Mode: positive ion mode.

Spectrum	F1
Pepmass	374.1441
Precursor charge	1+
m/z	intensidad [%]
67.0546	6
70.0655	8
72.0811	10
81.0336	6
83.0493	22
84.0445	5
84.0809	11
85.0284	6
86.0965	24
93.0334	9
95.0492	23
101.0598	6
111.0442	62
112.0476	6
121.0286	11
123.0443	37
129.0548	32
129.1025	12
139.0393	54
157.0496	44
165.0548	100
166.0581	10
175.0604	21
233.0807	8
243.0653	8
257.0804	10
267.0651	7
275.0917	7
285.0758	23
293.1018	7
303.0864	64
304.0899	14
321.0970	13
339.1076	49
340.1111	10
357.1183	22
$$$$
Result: The ion is C16H24NO9+. Elutes at 125 s.
Peak formulas, by exact mass: 67.0546: C5H7+ | 81.0336: C5H5O+ | 83.0493: C5H7O+ | 85.0284: C4H5O2+ | 93.0334: C6H5O+ | 95.0492: C6H7O+ | 101.0598: C5H9O2+ | 111.0442: C6H7O2+ | 121.0286: C7H5O2+ | 123.0443: C7H7O2+ | 129.0548: C6H9O3+ | 139.0393: C7H7O3+ | 157.0496: C7H9O4+ | 165.0548: C9H9O3+ | 175.0604: C7H11O5+ | 233.0807: C13H13O4+ | 243.0653: C14H11O4+ | 257.0804: C15H13O4+ | 275.0917: C15H15O5+ (CH9NO4 lost) | 285.0758: C16H13O5+ (H11NO4 lost) | 293.1018: C15H17O6+ (CH7NO3 lost) | 303.0864: C16H15O6+ (H9NO3 lost) | 321.0970: C16H17O7+ (2 H2O + NH3 lost) | 339.1076: C16H19O8+ (H2O + NH3 lost) | 357.1183: C16H21O9+ (NH3 lost)

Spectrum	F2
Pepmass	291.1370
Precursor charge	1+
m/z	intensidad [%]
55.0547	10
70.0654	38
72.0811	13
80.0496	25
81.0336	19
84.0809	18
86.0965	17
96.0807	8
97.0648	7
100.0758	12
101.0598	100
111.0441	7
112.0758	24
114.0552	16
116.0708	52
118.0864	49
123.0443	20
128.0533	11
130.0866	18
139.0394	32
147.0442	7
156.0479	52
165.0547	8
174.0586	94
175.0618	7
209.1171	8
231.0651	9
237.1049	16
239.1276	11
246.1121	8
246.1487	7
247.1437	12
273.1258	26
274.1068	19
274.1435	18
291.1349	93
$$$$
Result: No annotation. Elutes at 128 s.

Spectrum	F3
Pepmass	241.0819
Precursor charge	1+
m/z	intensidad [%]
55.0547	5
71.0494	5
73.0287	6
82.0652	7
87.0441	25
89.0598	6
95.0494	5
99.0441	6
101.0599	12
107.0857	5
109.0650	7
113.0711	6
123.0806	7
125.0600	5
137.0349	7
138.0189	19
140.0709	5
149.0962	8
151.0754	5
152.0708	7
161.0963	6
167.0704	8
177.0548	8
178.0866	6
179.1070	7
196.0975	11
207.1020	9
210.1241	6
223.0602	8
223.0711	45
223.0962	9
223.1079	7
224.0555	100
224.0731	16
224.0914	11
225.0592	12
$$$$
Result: The ion is C10H13N2O5+. Elutes at 100 s.
Peak formulas, by exact mass: 55.0547: C4H7+ | 71.0494: C4H7O+ | 73.0287: C3H5O2+ | 82.0652: C5H8N+ | 87.0441: C4H7O2+ | 89.0598: C4H9O2+ | 95.0494: C6H7O+ | 99.0441: C5H7O2+ | 101.0599: C5H9O2+ | 107.0857: C8H11+ | 109.0650: C7H9O+ | 113.0711: C5H9N2O+ | 123.0806: C8H11O+ | 125.0600: C7H9O2+ | 137.0349: C6H5N2O2+ | 138.0189: C6H4NO3+ | 140.0709: C7H10NO2+ | 151.0754: C9H11O2+ (CH2N2O3 lost) | 152.0708: C8H10NO2+ (C2H3NO3 lost) | 167.0704: C9H11O3+ (CH2N2O2 lost) | 223.0711: C10H11N2O4+ (H2O lost) | 224.0555: C10H10NO5+ (NH3 lost)

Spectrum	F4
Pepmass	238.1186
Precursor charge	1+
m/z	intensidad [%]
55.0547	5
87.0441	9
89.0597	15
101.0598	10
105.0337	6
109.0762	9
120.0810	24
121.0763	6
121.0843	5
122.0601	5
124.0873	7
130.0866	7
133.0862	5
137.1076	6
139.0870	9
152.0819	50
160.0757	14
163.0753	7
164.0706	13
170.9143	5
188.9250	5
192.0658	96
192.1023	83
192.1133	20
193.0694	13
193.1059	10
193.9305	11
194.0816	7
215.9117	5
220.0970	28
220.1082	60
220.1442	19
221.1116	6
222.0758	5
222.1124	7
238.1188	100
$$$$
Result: The ion is C11H16N3O3+. Elutes at 39 s.
Peak formulas, by exact mass: 55.0547: C4H7+ | 87.0441: C4H7O2+ | 101.0598: C5H9O2+ | 105.0337: C7H5O+ | 109.0762: C6H9N2+ | 120.0810: C8H10N+ | 121.0763: C7H9N2+ | 122.0601: C7H8NO+ | 124.0873: C6H10N3+ | 130.0866: C6H12NO2+ | 137.1076: C8H13N2+ | 139.0870: C7H11N2O+ (C4H5NO2 lost) | 152.0819: C7H10N3O+ (C4H6O2 lost) | 160.0757: C10H10NO+ (CH6N2O2 lost) | 163.0753: C10H11O2+ (CH5N3O lost) | 164.0706: C9H10NO2+ (C2H6N2O lost) | 192.0658: C10H10NO3+ (CH6N2 lost) | 192.1133: C10H14N3O+ (CH2O2 lost) | 194.0816: C10H12NO3+ (CH4N2 lost) | 220.1082: C11H14N3O2+ (H2O lost) | 238.1188: C11H16N3O3+ precursor

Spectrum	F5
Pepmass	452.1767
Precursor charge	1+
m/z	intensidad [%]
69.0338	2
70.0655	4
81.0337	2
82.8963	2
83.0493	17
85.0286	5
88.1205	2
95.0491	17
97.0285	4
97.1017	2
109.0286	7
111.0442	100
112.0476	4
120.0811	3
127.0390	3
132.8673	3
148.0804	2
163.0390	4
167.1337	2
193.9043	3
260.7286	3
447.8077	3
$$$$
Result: C18H30NO12+; most likely C18H26O12 as [M+NH4]+. No structure assigned. Elutes at 92 s.
Peak formulas, by exact mass: 83.0493: C5H7O+ | 85.0286: C4H5O2+ | 95.0491: C6H7O+ | 109.0286: C6H5O2+ | 111.0442: C6H7O2+ | 163.0390: C9H7O3+

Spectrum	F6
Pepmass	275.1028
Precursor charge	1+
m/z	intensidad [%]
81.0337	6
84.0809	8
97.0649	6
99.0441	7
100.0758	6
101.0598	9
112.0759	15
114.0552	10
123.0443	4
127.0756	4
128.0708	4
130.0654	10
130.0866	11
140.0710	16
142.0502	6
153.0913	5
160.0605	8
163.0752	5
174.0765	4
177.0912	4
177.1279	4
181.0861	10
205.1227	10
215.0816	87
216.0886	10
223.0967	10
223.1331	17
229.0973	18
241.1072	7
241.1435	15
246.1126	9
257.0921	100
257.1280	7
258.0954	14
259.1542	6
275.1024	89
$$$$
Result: C14H15N2O4+; most likely C14H14N2O4 as [M+H]+. No structure assigned. Elutes at 148 s.
Peak formulas, by exact mass: 81.0337: C5H5O+ | 84.0809: C5H10N+ | 97.0649: C6H9O+ | 99.0441: C5H7O2+ | 100.0758: C5H10NO+ | 101.0598: C5H9O2+ | 112.0759: C6H10NO+ | 114.0552: C5H8NO2+ | 123.0443: C7H7O2+ | 128.0708: C6H10NO2+ | 130.0654: C9H8N+ | 140.0710: C7H10NO2+ | 142.0502: C6H8NO3+ | 160.0605: C6H10NO4+ | 163.0752: C10H11O2+ | 181.0861: C10H13O3+ (C4H2N2O lost) | 215.0816: C12H11N2O2+ (C2H4O2 lost) | 216.0886: C12H12N2O2+• | 229.0973: C13H13N2O2+ (CH2O2 lost) | 257.0921: C14H13N2O3+ (H2O lost) | 275.1024: C14H15N2O4+ precursor

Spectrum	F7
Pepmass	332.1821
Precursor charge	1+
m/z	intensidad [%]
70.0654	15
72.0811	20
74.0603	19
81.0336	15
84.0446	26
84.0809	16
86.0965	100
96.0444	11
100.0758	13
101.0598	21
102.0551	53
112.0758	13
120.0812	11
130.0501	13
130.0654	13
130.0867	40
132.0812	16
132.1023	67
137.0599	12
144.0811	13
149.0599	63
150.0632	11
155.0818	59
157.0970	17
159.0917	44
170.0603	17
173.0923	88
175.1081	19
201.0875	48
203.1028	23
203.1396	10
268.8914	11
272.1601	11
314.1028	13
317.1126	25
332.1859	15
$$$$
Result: C14H26N3O6+; most likely C14H25N3O6 as [M+H]+. No structure assigned. Elutes at 67 s.
Peak formulas, by exact mass: 70.0654: C4H8N+ | 72.0811: C4H10N+ | 74.0603: C3H8NO+ | 81.0336: C5H5O+ | 84.0446: C4H6NO+ | 84.0809: C5H10N+ | 86.0965: C5H12N+ | 96.0444: C5H6NO+ | 100.0758: C5H10NO+ | 101.0598: C5H9O2+ | 102.0551: C4H8NO2+ | 112.0758: C6H10NO+ | 120.0812: C8H10N+ | 130.0501: C5H8NO3+ | 130.0654: C9H8N+ | 130.0867: C6H12NO2+ | 132.0812: C9H10N+ | 132.1023: C6H14NO2+ | 137.0599: C8H9O2+ | 144.0811: C10H10N+ | 149.0599: C9H9O2+ | 155.0818: C7H11N2O2+ | 157.0970: C7H13N2O2+ | 159.0917: C10H11N2+ | 170.0603: C11H8NO+ | 173.0923: C7H13N2O3+ | 175.1081: C7H15N2O3+ | 201.0875: C8H13N2O4+ | 203.1028: C8H15N2O4+ | 203.1396: C9H19N2O3+ | 272.1601: C12H22N3O4+ (C2H4O2 lost) | 332.1859: C14H26N3O6+ precursor

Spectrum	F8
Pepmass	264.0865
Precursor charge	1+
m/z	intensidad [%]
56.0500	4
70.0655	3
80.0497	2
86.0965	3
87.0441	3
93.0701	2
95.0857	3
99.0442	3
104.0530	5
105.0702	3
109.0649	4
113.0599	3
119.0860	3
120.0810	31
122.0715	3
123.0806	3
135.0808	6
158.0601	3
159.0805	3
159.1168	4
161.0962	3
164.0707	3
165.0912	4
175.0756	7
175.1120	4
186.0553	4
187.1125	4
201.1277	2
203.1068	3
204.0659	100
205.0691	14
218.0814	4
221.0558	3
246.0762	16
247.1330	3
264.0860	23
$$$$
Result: C13H14NO5+; most likely C13H13NO5 as [M+H]+. No structure assigned. Elutes at 113 s.
Peak formulas, by exact mass: 109.0649: C7H9O+ | 120.0810: C8H10N+ | 135.0808: C9H11O+ | 175.0756: C11H11O2+ (C2H3NO3 lost) | 204.0659: C11H10NO3+ (C2H4O2 lost) | 246.0762: C13H12NO4+ (H2O lost) | 264.0860: C13H14NO5+ precursor

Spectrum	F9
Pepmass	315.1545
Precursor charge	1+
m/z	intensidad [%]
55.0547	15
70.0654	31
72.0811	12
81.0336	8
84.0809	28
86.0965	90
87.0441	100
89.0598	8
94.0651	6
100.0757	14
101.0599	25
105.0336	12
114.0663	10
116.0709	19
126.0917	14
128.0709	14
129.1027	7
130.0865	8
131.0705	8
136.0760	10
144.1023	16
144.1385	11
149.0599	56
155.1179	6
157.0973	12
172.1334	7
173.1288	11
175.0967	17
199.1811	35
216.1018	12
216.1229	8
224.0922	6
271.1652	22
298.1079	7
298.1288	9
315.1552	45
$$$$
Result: Best ion formula, uncertain: C14H23N2O6+. Elutes at 86 s.
Peak formulas, by exact mass: 55.0547: C4H7+ | 70.0654: C4H8N+ | 72.0811: C4H10N+ | 81.0336: C5H5O+ | 84.0809: C5H10N+ | 86.0965: C5H12N+ | 87.0441: C4H7O2+ | 89.0598: C4H9O2+ | 94.0651: C6H8N+ | 100.0757: C5H10NO+ | 101.0599: C5H9O2+ | 105.0336: C7H5O+ | 116.0709: C5H10NO2+ | 126.0917: C7H12NO+ | 128.0709: C6H10NO2+ | 129.1027: C6H13N2O+ | 130.0865: C6H12NO2+ | 131.0705: C6H11O3+ | 136.0760: C8H10NO+ | 144.1023: C7H14NO2+ | 144.1385: C8H18NO+ | 149.0599: C9H9O2+ | 155.1179: C8H15N2O+ | 157.0973: C7H13N2O2+ | 172.1334: C9H18NO2+ | 173.1288: C8H17N2O2+ | 175.0967: C8H15O4+ | 199.1811: C11H23N2O+ | 216.1018: C13H14NO2+ (CH9NO4 lost) | 216.1229: C10H18NO4+ (C4H5NO2 lost) | 224.0922: C11H14NO4+ (C3H9NO2 lost) | 271.1652: C13H23N2O4+ (CO2 lost) | 298.1288: C14H20NO6+ (NH3 lost) | 315.1552: C14H23N2O6+ precursor

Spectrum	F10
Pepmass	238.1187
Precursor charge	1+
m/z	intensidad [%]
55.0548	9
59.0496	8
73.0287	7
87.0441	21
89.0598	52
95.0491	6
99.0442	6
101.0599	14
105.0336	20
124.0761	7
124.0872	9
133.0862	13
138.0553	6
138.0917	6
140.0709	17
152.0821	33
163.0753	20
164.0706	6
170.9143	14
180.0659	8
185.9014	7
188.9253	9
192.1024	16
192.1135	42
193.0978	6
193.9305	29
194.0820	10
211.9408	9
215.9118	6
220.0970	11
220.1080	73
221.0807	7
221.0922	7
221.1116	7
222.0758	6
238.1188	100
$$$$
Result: C11H16N3O3+; most likely C11H15N3O3 as [M+H]+. No structure assigned. Elutes at 84 s.
Peak formulas, by exact mass: 55.0548: C4H7+ | 59.0496: C3H7O+ | 73.0287: C3H5O2+ | 87.0441: C4H7O2+ | 95.0491: C6H7O+ | 99.0442: C5H7O2+ | 101.0599: C5H9O2+ | 105.0336: C7H5O+ | 124.0761: C7H10NO+ | 124.0872: C6H10N3+ | 138.0553: C7H8NO2+ | 138.0917: C8H12NO+ | 140.0709: C7H10NO2+ (C4H6N2O lost) | 152.0821: C7H10N3O+ (C4H6O2 lost) | 163.0753: C10H11O2+ (CH5N3O lost) | 164.0706: C9H10NO2+ (C2H6N2O lost) | 180.0659: C9H10NO3+ (C2H6N2 lost) | 192.1135: C10H14N3O+ (CH2O2 lost) | 193.0978: C10H13N2O2+ (CH3NO lost) | 194.0820: C10H12NO3+ (CH4N2 lost) | 220.1080: C11H14N3O2+ (H2O lost) | 221.0922: C11H13N2O3+ (NH3 lost) | 238.1188: C11H16N3O3+ precursor

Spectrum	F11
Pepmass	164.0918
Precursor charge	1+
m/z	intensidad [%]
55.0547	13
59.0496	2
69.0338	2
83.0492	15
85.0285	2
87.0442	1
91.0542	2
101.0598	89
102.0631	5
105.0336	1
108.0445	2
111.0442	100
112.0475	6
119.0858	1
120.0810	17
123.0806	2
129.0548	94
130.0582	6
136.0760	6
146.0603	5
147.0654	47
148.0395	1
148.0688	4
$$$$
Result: The ion is C6H14NO4+. Elutes at 52 s.
Peak formulas, by exact mass: 55.0547: C4H7+ | 83.0492: C5H7O+ (CH7NO3 lost) | 101.0598: C5H9O2+ (CH5NO2 lost) | 111.0442: C6H7O2+ (2 H2O + NH3 lost) | 129.0548: C6H9O3+ (H2O + NH3 lost) | 147.0654: C6H11O4+ (NH3 lost)

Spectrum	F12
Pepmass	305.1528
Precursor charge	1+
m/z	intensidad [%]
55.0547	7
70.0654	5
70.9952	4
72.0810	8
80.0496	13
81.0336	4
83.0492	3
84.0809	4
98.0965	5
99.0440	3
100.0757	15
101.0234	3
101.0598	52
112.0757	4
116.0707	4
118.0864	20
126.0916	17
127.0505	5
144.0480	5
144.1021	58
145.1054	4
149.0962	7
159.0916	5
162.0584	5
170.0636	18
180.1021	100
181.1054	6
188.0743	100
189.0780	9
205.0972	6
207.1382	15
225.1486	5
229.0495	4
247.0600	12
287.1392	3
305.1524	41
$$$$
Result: C13H25N2O4S+; most likely C13H24N2O4S as [M+H]+. No structure assigned. Elutes at 141 s.
Peak formulas, by exact mass: 55.0547: C4H7+ | 70.0654: C4H8N+ | 70.9952: C3H3S+ | 72.0810: C4H10N+ | 80.0496: C5H6N+ | 81.0336: C5H5O+ | 84.0809: C5H10N+ | 98.0965: C6H12N+ | 100.0757: C5H10NO+ | 101.0598: C5H9O2+ | 118.0864: C5H12NO2+ | 126.0916: C7H12NO+ | 127.0505: C5H7N2O2+ | 144.0480: C6H10NOS+ | 144.1021: C7H14NO2+ | 149.0962: C10H13O+ | 159.0916: C10H11N2+ | 162.0584: C6H12NO2S+ | 170.0636: C8H12NOS+ | 180.1021: C10H14NO2+ | 188.0743: C8H14NO2S+ | 205.0972: C11H13N2O2+ | 207.1382: C13H19O2+ (H6N2O2S lost) | 225.1486: C13H21O3+ (H4N2OS lost) | 305.1524: C13H25N2O4S+ precursor

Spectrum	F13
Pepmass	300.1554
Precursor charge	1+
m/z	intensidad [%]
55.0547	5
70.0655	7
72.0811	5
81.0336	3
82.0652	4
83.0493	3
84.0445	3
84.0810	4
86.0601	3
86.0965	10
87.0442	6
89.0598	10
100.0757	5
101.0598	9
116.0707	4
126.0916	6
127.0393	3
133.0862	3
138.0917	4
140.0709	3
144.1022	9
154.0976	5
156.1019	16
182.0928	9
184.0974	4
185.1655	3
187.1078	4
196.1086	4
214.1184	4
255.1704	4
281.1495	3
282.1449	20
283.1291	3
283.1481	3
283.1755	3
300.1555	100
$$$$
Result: Best ion formula, uncertain: C13H22N3O5+. Elutes at 39 s.
Peak formulas, by exact mass: 55.0547: C4H7+ | 70.0655: C4H8N+ | 72.0811: C4H10N+ | 81.0336: C5H5O+ | 82.0652: C5H8N+ | 83.0493: C5H7O+ | 84.0445: C4H6NO+ | 84.0810: C5H10N+ | 86.0601: C4H8NO+ | 86.0965: C5H12N+ | 87.0442: C4H7O2+ | 89.0598: C4H9O2+ | 100.0757: C5H10NO+ | 101.0598: C5H9O2+ | 116.0707: C5H10NO2+ | 126.0916: C7H12NO+ | 127.0393: C6H7O3+ | 133.0862: C6H13O3+ | 138.0917: C8H12NO+ | 140.0709: C7H10NO2+ | 144.1022: C7H14NO2+ | 154.0976: C7H12N3O+ | 156.1019: C8H14NO2+ | 182.0928: C8H12N3O2+ | 184.0974: C9H14NO3+ | 185.1655: C10H21N2O+ | 187.1078: C8H15N2O3+ | 196.1086: C9H14N3O2+ | 214.1184: C9H16N3O3+ (C4H6O2 lost) | 282.1449: C13H20N3O4+ (H2O lost) | 283.1291: C13H19N2O5+ (NH3 lost) | 300.1555: C13H22N3O5+ precursor

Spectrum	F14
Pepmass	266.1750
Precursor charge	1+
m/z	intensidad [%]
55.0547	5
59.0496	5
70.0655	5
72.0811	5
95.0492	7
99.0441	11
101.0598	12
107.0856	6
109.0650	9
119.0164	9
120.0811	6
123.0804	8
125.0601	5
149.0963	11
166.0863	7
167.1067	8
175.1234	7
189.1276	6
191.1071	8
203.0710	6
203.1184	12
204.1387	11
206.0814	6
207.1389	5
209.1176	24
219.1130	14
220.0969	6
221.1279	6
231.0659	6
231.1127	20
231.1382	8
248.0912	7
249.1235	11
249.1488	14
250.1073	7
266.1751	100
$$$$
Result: The ion is C15H24NO3+. Elutes at 139 s.
Peak formulas, by exact mass: 55.0547: C4H7+ | 59.0496: C3H7O+ | 70.0655: C4H8N+ | 72.0811: C4H10N+ | 95.0492: C6H7O+ | 99.0441: C5H7O2+ | 101.0598: C5H9O2+ | 107.0856: C8H11+ | 109.0650: C7H9O+ | 120.0811: C8H10N+ | 123.0804: C8H11O+ | 125.0601: C7H9O2+ | 149.0963: C10H13O+ | 166.0863: C9H12NO2+ | 167.1067: C10H15O2+ (C5H9NO lost) | 189.1276: C13H17O+ (C2H7NO2 lost) | 191.1071: C12H15O2+ (C3H9NO lost) | 204.1387: C13H18NO+ (C2H6O2 lost) | 207.1389: C13H19O2+ (C2H5NO lost) | 209.1176: C12H17O3+ (C3H7N lost) | 231.1382: C15H19O2+ (H2O + NH3 lost) | 249.1488: C15H21O3+ (NH3 lost) | 266.1751: C15H24NO3+ precursor

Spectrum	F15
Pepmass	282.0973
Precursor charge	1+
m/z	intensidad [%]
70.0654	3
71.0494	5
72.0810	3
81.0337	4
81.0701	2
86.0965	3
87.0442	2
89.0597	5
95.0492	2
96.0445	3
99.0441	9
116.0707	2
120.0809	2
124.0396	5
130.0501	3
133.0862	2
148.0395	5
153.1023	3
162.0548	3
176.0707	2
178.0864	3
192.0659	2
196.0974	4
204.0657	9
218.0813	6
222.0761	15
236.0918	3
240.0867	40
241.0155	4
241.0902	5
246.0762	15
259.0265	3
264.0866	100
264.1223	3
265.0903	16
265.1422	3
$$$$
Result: C13H16NO6+; most likely C13H15NO6 as [M+H]+. No structure assigned. Elutes at 135 s.
Peak formulas, by exact mass: 71.0494: C4H7O+ | 89.0597: C4H9O2+ | 99.0441: C5H7O2+ | 124.0396: C6H6NO2+ | 148.0395: C8H6NO2+ | 196.0974: C10H14NO3+ (C3H2O3 lost) | 204.0657: C11H10NO3+ (C2H6O3 lost) | 218.0813: C12H12NO3+ (CH2O2 + H2O lost) | 222.0761: C11H12NO4+ (C2H4O2 lost) | 240.0867: C11H14NO5+ (C2H2O lost) | 246.0762: C13H12NO4+ (2 H2O lost) | 264.0866: C13H14NO5+ (H2O lost)

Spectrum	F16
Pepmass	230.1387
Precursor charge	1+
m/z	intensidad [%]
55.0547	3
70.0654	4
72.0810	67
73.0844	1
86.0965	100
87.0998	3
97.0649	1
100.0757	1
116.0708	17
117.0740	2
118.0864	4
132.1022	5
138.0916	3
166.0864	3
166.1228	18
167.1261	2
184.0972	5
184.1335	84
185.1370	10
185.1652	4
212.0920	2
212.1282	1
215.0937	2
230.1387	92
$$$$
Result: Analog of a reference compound (CCCC(NC(=O)CC)C(=O)O); mass difference +56.0262, +C3H4O. Ion C11H20NO4+, neutral C11H19NO4. The link is tentative. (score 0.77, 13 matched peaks). Elutes at 57 s.
Peak formulas, by exact mass: 55.0547: C4H7+ | 72.0810: C4H10N+ | 86.0965: C5H12N+ | 97.0649: C6H9O+ | 100.0757: C5H10NO+ | 116.0708: C5H10NO2+ | 118.0864: C5H12NO2+ | 132.1022: C6H14NO2+ (C5H6O2 lost) | 184.1335: C10H18NO2+ (CH2O2 lost) | 212.1282: C11H18NO3+ (H2O lost) | 230.1387: C11H20NO4+ precursor

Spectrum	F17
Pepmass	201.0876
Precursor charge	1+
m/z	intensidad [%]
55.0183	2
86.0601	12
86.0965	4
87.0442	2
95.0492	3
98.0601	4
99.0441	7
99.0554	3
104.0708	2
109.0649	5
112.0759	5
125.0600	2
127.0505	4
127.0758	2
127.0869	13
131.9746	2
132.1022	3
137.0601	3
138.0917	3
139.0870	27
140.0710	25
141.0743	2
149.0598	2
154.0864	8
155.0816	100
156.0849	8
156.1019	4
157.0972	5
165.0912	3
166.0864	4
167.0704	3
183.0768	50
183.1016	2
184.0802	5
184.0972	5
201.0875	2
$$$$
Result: C8H13N2O4+; most likely C8H12N2O4 as [M+H]+. No structure assigned. Elutes at 43 s.
Peak formulas, by exact mass: 86.0601: C4H8NO+ | 99.0441: C5H7O2+ | 109.0649: C7H9O+ (CH4N2O3 lost) | 112.0759: C6H10NO+ (C2H3NO3 lost) | 127.0869: C6H11N2O+ (C2H2O3 lost) | 139.0870: C7H11N2O+ (CH2O3 lost) | 140.0710: C7H10NO2+ (CH3NO2 lost) | 155.0816: C7H11N2O2+ (CH2O2 lost) | 157.0972: C7H13N2O2+ (CO2 lost) | 183.0768: C8H11N2O3+ (H2O lost) | 201.0875: C8H13N2O4+ precursor

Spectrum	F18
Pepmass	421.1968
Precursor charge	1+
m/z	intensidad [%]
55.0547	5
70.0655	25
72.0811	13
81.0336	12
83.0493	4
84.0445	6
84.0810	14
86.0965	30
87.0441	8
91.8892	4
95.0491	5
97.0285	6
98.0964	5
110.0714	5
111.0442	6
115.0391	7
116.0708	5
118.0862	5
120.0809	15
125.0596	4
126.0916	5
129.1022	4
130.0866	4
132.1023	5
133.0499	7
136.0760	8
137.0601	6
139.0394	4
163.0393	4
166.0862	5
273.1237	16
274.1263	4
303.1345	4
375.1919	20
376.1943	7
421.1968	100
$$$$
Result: Best formula C21H28N2O7 as [M+H]+; not identified further. Elutes at 148 s.
Peak formulas, by exact mass: 55.0547: C4H7+ | 70.0655: C4H8N+ | 72.0811: C4H10N+ | 81.0336: C5H5O+ | 83.0493: C5H7O+ | 84.0445: C4H6NO+ | 84.0810: C5H10N+ | 86.0965: C5H12N+ | 87.0441: C4H7O2+ | 95.0491: C6H7O+ | 97.0285: C5H5O2+ | 98.0964: C6H12N+ | 111.0442: C6H7O2+ | 115.0391: C5H7O3+ | 116.0708: C5H10NO2+ | 118.0862: C5H12NO2+ | 120.0809: C8H10N+ | 125.0596: C7H9O2+ | 126.0916: C7H12NO+ | 129.1022: C6H13N2O+ | 130.0866: C6H12NO2+ | 132.1023: C6H14NO2+ | 133.0499: C5H9O4+ | 136.0760: C8H10NO+ | 137.0601: C8H9O2+ | 139.0394: C7H7O3+ | 163.0393: C9H7O3+ | 166.0862: C9H12NO2+ | 273.1237: C15H17N2O3+ | 303.1345: C16H19N2O4+ | 375.1919: C20H27N2O5+ (CH2O2 lost) | 421.1968: C21H29N2O7+ precursor

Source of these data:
Species: Homo sapiens
Mass spectrometer: Q Exactive
Study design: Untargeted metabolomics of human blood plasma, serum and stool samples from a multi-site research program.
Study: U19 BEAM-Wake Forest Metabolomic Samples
Keywords: Serum, Plasma, Fecal
Accession: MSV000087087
